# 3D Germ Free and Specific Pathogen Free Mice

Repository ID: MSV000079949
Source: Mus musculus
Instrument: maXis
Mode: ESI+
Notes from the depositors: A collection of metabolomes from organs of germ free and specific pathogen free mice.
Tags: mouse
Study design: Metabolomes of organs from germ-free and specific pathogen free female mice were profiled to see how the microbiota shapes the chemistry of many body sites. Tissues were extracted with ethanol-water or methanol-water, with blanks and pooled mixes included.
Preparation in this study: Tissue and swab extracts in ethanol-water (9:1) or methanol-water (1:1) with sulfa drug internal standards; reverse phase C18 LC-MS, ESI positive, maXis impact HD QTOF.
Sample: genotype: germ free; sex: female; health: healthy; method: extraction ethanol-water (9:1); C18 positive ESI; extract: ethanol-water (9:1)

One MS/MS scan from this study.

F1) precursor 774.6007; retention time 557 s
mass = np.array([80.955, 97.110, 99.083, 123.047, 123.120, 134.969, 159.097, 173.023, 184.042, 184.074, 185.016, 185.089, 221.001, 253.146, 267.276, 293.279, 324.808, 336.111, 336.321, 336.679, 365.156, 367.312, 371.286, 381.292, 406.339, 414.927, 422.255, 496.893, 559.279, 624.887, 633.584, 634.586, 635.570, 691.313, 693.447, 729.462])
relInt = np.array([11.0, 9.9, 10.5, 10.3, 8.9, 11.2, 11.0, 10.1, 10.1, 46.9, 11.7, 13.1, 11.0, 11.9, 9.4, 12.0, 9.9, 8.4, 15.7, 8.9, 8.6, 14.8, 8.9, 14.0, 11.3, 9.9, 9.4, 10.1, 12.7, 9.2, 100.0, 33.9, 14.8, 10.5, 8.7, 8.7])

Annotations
F1 (774.6007): The ion is C43H85NO8P+.
